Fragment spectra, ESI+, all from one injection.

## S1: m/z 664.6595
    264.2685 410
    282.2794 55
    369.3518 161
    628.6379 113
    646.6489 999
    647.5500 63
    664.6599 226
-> Level 3: Cer 18:1;O2/25:0 | C43H85NO3 | [M+H]+. Observed at 9.1 min.
Annotated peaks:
m/z 264.2685 C18H34N+
m/z 282.2794 C18H36NO+
m/z 628.6379 C43H82NO+ (loss of 2 H2O)
m/z 646.6489 C43H84NO2+ (loss of H2O)
m/z 664.6599 C43H86NO3+ (precursor)

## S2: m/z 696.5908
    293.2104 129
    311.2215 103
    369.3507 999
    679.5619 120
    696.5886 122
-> Likely formula C45H74O4 ([M+NH4]+, ion C45H78NO4+). (p = 0.99). Observed at 8.8 min.
Annotated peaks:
m/z 293.2104 C18H29O3+
m/z 311.2215 C18H31O4+
m/z 369.3507 C27H45+
m/z 696.5886 C45H78NO4+ (precursor)

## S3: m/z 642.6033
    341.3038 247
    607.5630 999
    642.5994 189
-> Fragments are those of a diacylglycerol. Mass fits DG 18:0_18:0, C39H76O5, as [M+NH4]+. Observed at 8.9 min.
Annotated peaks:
m/z 341.3038 C21H41O3+
m/z 642.5994 C39H80NO5+ (precursor)

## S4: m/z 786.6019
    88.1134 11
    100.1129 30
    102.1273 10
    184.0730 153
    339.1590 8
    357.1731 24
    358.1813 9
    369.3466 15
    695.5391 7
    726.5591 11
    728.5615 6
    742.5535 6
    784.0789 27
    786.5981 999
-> Fragments are those of a phosphatidylcholine. Mass fits PC 36:2, C44H84NO8P, as [M+H]+. Observed at 9.0 min.
Annotated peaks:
m/z 88.1134 C5H14N+
m/z 100.1129 C6H14N+
m/z 102.1273 C6H16N+
m/z 184.0730 C5H15NO4P+
m/z 695.5391 C41H76O6P+ (loss of C3H9NO2)
m/z 728.5615 C41H79NO7P+ (loss of C3H6O)
m/z 786.5981 C44H85NO8P+ (precursor)

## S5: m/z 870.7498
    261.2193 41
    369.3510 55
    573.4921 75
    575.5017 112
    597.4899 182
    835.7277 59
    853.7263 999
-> Likely formula C55H96O6 ([M+NH4]+, ion C55H100NO6+). (p = 0.95). Observed at 9.1 min.
Annotated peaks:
m/z 369.3510 C27H45+
m/z 573.4921 C37H65O4+
m/z 575.5017 C37H67O4+
m/z 597.4899 C39H65O4+
m/z 853.7263 C55H97O6+ (loss of NH3)

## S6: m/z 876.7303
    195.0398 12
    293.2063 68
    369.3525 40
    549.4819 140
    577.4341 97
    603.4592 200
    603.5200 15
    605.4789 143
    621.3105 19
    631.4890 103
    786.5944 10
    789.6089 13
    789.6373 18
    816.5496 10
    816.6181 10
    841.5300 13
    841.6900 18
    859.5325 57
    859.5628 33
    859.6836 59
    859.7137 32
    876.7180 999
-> Unassigned. Observed at 8.7 min.

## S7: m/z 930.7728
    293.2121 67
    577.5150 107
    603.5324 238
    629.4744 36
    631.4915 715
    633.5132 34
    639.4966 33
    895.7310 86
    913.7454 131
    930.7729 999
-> Ion formula probably C57H104NO8+. Observed at 9.0 min.
Annotated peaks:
m/z 293.2121 C18H29O3+
m/z 603.5324 C39H71O4+
m/z 631.4915 C39H67O6+
m/z 633.5132 C39H69O6+
m/z 913.7454 C57H101O8+ (loss of NH3)
m/z 930.7729 C57H104NO8+ (precursor)

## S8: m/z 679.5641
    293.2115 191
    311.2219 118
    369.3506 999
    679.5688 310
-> The ion is C45H75O4+. Class: Steroids and steroid derivatives. (p = 0.98). Observed at 8.7 min.
Annotated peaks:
m/z 293.2115 C18H29O3+
m/z 311.2219 C18H31O4+
m/z 369.3506 C27H45+
m/z 679.5688 C45H75O4+ (precursor)

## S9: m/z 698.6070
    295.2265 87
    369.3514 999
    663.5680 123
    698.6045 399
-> Likely formula C45H76O4 ([M+NH4]+, ion C45H80NO4+). (p = 0.99). Observed at 8.6 min.
Annotated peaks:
m/z 295.2265 C18H31O3+
m/z 369.3514 C27H45+
m/z 663.5680 C45H75O3+ (loss of H2O + NH3)
m/z 698.6045 C45H80NO4+ (precursor)

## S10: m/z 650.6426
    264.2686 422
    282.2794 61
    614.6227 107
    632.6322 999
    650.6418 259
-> [M+H]+ of Cer 18:1;O2/24:0, C42H83NO3 (rule-based lipid annotation). Observed at 8.9 min.
Annotated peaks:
m/z 264.2686 C18H34N+
m/z 282.2794 C18H36NO+
m/z 614.6227 C42H80NO+ (loss of 2 H2O)
m/z 632.6322 C42H82NO2+ (loss of H2O)
m/z 650.6418 C42H84NO3+ (precursor)

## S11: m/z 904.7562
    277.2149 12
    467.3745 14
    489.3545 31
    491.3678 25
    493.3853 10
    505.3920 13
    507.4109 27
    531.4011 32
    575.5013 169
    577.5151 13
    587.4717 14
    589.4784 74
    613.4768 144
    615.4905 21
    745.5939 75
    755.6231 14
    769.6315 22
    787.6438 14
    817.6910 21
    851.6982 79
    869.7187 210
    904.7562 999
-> Likely formula C55H98O8 ([M+NH4]+, ion C55H102NO8+). (p = 0.95). Observed at 8.6 min.
Annotated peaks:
m/z 277.2149 C18H29O2+
m/z 467.3745 C28H51O5+
m/z 489.3545 C37H45+
m/z 491.3678 C37H47+
m/z 493.3853 C37H49+
m/z 505.3920 C31H53O5+
m/z 575.5013 C37H67O4+
m/z 587.4717 C37H63O5+
m/z 615.4905 C38H65NO5+•
m/z 787.6438 C49H87O7+ (loss of C6H15NO)
m/z 817.6910 C51H93O7+ (loss of C4H9NO)
m/z 869.7187 C55H97O7+ (loss of H2O + NH3)
m/z 904.7562 C55H102NO8+ (precursor)

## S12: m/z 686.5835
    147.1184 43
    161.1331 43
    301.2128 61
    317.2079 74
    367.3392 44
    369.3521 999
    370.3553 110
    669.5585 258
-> CE 20:6, C47H72O2, [M+NH4]+; cholesteryl ester by its class-specific fragments. Observed at 9.0 min.
Annotated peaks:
m/z 147.1184 C11H15+
m/z 161.1331 C12H17+
m/z 367.3392 C27H43+
m/z 369.3521 C27H45+
m/z 669.5585 C47H73O2+ (loss of NH3)

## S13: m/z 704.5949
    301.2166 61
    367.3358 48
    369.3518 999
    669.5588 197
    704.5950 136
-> [M+NH4]+ of CE 20:5;O, C47H74O3. (p = 0.94). Observed at 9.0 min.
Annotated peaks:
m/z 301.2166 C20H29O2+
m/z 367.3358 C27H43+
m/z 369.3518 C27H45+
m/z 669.5588 C47H73O2+ (loss of H2O + NH3)
m/z 704.5950 C47H78NO3+ (precursor)

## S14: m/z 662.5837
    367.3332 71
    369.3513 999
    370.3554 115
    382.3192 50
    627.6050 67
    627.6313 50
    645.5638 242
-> Fragments are those of a cholesteryl ester. Mass fits CE 18:4, C45H72O2, as [M+NH4]+. Observed at 9.0 min.
Annotated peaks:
m/z 369.3513 C27H45+
m/z 645.5638 C45H73O2+ (loss of NH3)

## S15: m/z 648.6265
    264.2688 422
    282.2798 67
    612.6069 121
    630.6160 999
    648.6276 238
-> Fragments are those of a ceramide. Mass fits Cer 18:1;O2/24:1, C42H81NO3, as [M+H]+. Observed at 8.5 min.
Annotated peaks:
m/z 264.2688 C18H34N+
m/z 282.2798 C18H36NO+
m/z 612.6069 C42H78NO+ (loss of 2 H2O)
m/z 630.6160 C42H80NO2+ (loss of H2O)
m/z 648.6276 C42H82NO3+ (precursor)

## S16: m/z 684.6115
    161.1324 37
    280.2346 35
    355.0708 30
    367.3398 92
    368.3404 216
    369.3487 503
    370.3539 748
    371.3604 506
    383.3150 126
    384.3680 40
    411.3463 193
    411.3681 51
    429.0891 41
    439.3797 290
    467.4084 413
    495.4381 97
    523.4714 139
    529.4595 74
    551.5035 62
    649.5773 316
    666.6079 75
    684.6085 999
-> Level 3: TG 38:0 | C41H78O6 | [M+NH4]+. Only the total of carbons and double bonds is known. Observed at 9.2 min.
Annotated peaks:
m/z 161.1324 C12H17+
m/z 367.3398 C27H43+
m/z 383.3150 C23H43O4+
m/z 411.3463 C25H47O4+
m/z 439.3797 C27H51O4+
m/z 467.4084 C29H55O4+
m/z 523.4714 C33H63O4+ (loss of C8H19NO2)
m/z 551.5035 C35H67O4+ (loss of C6H15NO2)
m/z 649.5773 C41H77O5+ (loss of H2O + NH3)
m/z 666.6079 C41H80NO5+ (loss of H2O)
m/z 684.6085 C41H82NO6+ (precursor)

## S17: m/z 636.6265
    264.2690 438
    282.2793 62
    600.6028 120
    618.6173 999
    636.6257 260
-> Level 3: Cer 18:1;O2/23:0 | C41H81NO3 | [M+H]+. Double-bond positions are not determined. Observed at 8.7 min.
Annotated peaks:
m/z 264.2690 C18H34N+
m/z 282.2793 C18H36NO+
m/z 618.6173 C41H80NO2+ (loss of H2O)
m/z 636.6257 C41H82NO3+ (precursor)

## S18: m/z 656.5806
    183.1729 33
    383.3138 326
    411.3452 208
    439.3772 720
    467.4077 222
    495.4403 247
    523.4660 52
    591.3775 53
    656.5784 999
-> Lipid: TG 36:0 (C39H74O6, [M+NH4]+). Observed at 8.7 min.
Annotated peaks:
m/z 383.3138 C23H43O4+
m/z 411.3452 C25H47O4+
m/z 439.3772 C27H51O4+
m/z 467.4077 C29H55O4+ (loss of C10H23NO2)
m/z 495.4403 C31H59O4+ (loss of C8H19NO2)
m/z 656.5784 C39H78NO6+ (precursor)

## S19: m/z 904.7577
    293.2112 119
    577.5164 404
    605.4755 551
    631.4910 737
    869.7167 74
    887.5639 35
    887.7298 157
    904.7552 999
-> Tentative: TG 52:4;O2 (C55H98O8, [M+NH4]+). Sum composition; the individual chains are not resolved. Observed at 9.0 min.
Annotated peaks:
m/z 293.2112 C18H29O3+
m/z 577.5164 C37H69O4+
m/z 605.4755 C37H65O6+
m/z 631.4910 C39H67O6+
m/z 887.7298 C55H99O8+ (loss of NH3)
m/z 904.7552 C55H102NO8+ (precursor)

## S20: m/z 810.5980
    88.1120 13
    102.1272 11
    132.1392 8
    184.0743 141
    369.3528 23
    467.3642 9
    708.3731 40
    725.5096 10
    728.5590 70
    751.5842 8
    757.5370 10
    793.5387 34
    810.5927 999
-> Level 3: PC 38:4 | C46H84NO8P | [M+H]+. Observed at 8.8 min.
Annotated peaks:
m/z 88.1120 C5H14N+
m/z 102.1272 C6H16N+
m/z 132.1392 C7H18NO+
m/z 184.0743 C5H15NO4P+
m/z 369.3528 C27H45+
m/z 467.3642 C28H52O3P+
m/z 725.5096 C41H74O8P+ (loss of C5H11N)
m/z 728.5590 C41H79NO7P+ (loss of C5H6O)

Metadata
Source: Rattus norvegicus
Genotype: high capacity runner
Method: reversed phase LC-QTOF
Feeding state: Fast
Material: plasma
Time: 52 weeks of diet
Treatment: ad libitum feeding
Title: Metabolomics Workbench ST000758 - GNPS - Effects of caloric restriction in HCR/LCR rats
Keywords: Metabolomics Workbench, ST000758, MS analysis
